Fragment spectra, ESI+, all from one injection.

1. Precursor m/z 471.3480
	m/z: 69.071 | ab: 7.6 | ann: C5H9+
	m/z: 81.071 | ab: 9.7 | ann: C6H9+
	m/z: 95.086 | ab: 25.5 | ann: C7H11+
	m/z: 105.070 | ab: 7.4 | ann: C8H9+
	m/z: 107.086 | ab: 12.1 | ann: C8H11+
	m/z: 109.102 | ab: 17.1 | ann: C8H13+
	m/z: 119.086 | ab: 14.8 | ann: C9H11+
	m/z: 121.102 | ab: 17.7
	m/z: 123.117 | ab: 7.4
	m/z: 131.086 | ab: 7.0 | ann: C10H11+
	m/z: 133.102 | ab: 15.9
	m/z: 135.117 | ab: 12.7
	m/z: 143.086 | ab: 8.4 | ann: C11H11+
	m/z: 145.101 | ab: 18.8
	m/z: 147.117 | ab: 16.3
	m/z: 149.133 | ab: 9.0
	m/z: 159.117 | ab: 13.9
	m/z: 161.133 | ab: 16.0
	m/z: 163.148 | ab: 9.5
	m/z: 171.117 | ab: 6.7 | ann: C13H15+
	m/z: 173.133 | ab: 14.2
	m/z: 175.149 | ab: 13.7
	m/z: 177.164 | ab: 7.4 | ann: C13H21+
	m/z: 185.133 | ab: 6.5 | ann: C14H17+
	m/z: 187.149 | ab: 11.4
	m/z: 189.163 | ab: 13.4 | ann: C14H21+
	m/z: 191.143 | ab: 10.1 | ann: C13H19O+
	m/z: 199.148 | ab: 47.1 | ann: C15H19+
	m/z: 201.164 | ab: 16.1
	m/z: 203.144 | ab: 11.4 | ann: C14H19O+
	m/z: 205.159 | ab: 8.1 | ann: C14H21O+
	m/z: 215.144 | ab: 9.9 | ann: C15H19O+
	m/z: 217.159 | ab: 100.0 | ann: C15H21O+
	m/z: 218.163 | ab: 11.5
	m/z: 229.160 | ab: 7.3 | ann: C16H21O+
	m/z: 409.310 | ab: 6.8 | ann: C28H41O2+
Assignment: Precursor ion composition C30H47O4+; no structure assigned. tR 4.8 min.

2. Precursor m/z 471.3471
	m/z: 64.048 | ab: 14.3
	m/z: 81.070 | ab: 7.1 | ann: C6H9+
	m/z: 83.050 | ab: 6.6
	m/z: 93.070 | ab: 5.0 | ann: C7H9+
	m/z: 95.086 | ab: 16.8 | ann: C7H11+
	m/z: 107.086 | ab: 10.5 | ann: C8H11+
	m/z: 109.101 | ab: 11.0 | ann: C8H13+
	m/z: 119.086 | ab: 9.8 | ann: C9H11+
	m/z: 121.101 | ab: 12.7
	m/z: 123.117 | ab: 7.3
	m/z: 133.101 | ab: 10.3
	m/z: 135.117 | ab: 11.5
	m/z: 145.101 | ab: 5.7
	m/z: 147.117 | ab: 7.4
	m/z: 149.132 | ab: 25.7
	m/z: 159.116 | ab: 7.9
	m/z: 161.096 | ab: 5.3 | ann: C11H13O+
	m/z: 161.132 | ab: 6.0
	m/z: 173.133 | ab: 7.7
	m/z: 185.132 | ab: 5.8
	m/z: 187.148 | ab: 8.9
	m/z: 189.164 | ab: 9.1 | ann: C14H21+
	m/z: 191.143 | ab: 9.6
	m/z: 201.164 | ab: 6.1
	m/z: 203.143 | ab: 4.7 | ann: C14H19O+
	m/z: 215.143 | ab: 5.7 | ann: C15H19O+
	m/z: 229.159 | ab: 6.0
	m/z: 231.138 | ab: 7.4
	m/z: 299.201 | ab: 11.9
	m/z: 417.315 | ab: 7.5 | ann: C30H41O+
	m/z: 425.344 | ab: 5.8
	m/z: 435.326 | ab: 23.5 | ann: C30H43O2+
	m/z: 436.329 | ab: 6.4
	m/z: 453.336 | ab: 100.0 | ann: C30H45O3+
	m/z: 454.340 | ab: 21.3
	m/z: 471.349 | ab: 18.6 | ann: C30H47O4+ (precursor)
Assignment: C30H46O4, [M+H]+: CC(=CCCC(CO)C1CCC2(C)C3=C(CCC12C)C1(C)CCC(=O)C(C)(C)C1CC3)C(=O)O or an isomer (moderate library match). tR 5.1 min.

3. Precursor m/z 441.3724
	m/z: 69.070 | ab: 31.9 | ann: C5H9+
	m/z: 81.070 | ab: 64.2 | ann: C6H9+
	m/z: 93.070 | ab: 35.5 | ann: C7H9+
	m/z: 95.086 | ab: 100.0 | ann: C7H11+
	m/z: 105.070 | ab: 32.0 | ann: C8H9+
	m/z: 107.086 | ab: 89.2 | ann: C8H11+
	m/z: 109.101 | ab: 88.2 | ann: C8H13+
	m/z: 119.086 | ab: 52.7 | ann: C9H11+
	m/z: 121.101 | ab: 98.3
	m/z: 123.117 | ab: 43.6
	m/z: 133.101 | ab: 64.9
	m/z: 135.081 | ab: 31.0
	m/z: 135.117 | ab: 89.4
	m/z: 137.132 | ab: 32.9 | ann: C10H17+
	m/z: 145.101 | ab: 40.9
	m/z: 147.117 | ab: 64.6
	m/z: 149.132 | ab: 58.6
	m/z: 159.117 | ab: 54.3
	m/z: 161.133 | ab: 63.7
	m/z: 163.148 | ab: 48.9
	m/z: 171.116 | ab: 24.4 | ann: C13H15+
	m/z: 173.133 | ab: 49.1
	m/z: 175.148 | ab: 54.0
	m/z: 177.127 | ab: 64.8
	m/z: 177.164 | ab: 32.1 | ann: C13H21+
	m/z: 185.132 | ab: 30.1
	m/z: 187.148 | ab: 48.0
	m/z: 189.163 | ab: 41.3 | ann: C14H21+
	m/z: 191.180 | ab: 25.6 | ann: C14H23+
	m/z: 199.149 | ab: 25.4 | ann: C15H19+
	m/z: 201.163 | ab: 46.8
	m/z: 203.143 | ab: 30.6
	m/z: 203.180 | ab: 25.1 | ann: C15H23+
	m/z: 205.159 | ab: 23.7
	m/z: 215.179 | ab: 29.9 | ann: C16H23+
	m/z: 243.211 | ab: 23.8
Assignment: Formula C30H48O2, ion [M+H]+. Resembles 22-Hydoxy-2-hopen-1-one (CC(C)(O)C1CCC2(C)C1CCC1(C)C2CCC2C3(C)C(=O)C=CC(C)(C)C3CCC21C) but not peak for peak; possibly an isomer. Ambiguous: Soyaspongenol C (CC1(C)C=CC2(C)CCC3(C)C(=CCC4C5(C)CCC(O)C(C)(CO)C5CCC43C)C2C1) fits too. tR 5.3 min.

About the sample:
Organism: Euphorbiaceae
Instrument: Q-Exactive Plus
Preparation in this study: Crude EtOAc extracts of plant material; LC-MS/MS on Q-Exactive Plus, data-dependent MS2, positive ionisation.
Setting: New Caledonia
Material: plant crude extract
Extract: ethyl acetate
Method: Q-Exactive Plus, ddMS2, positive mode
Project: New Caledonian Euphorbiaceae part2
Repository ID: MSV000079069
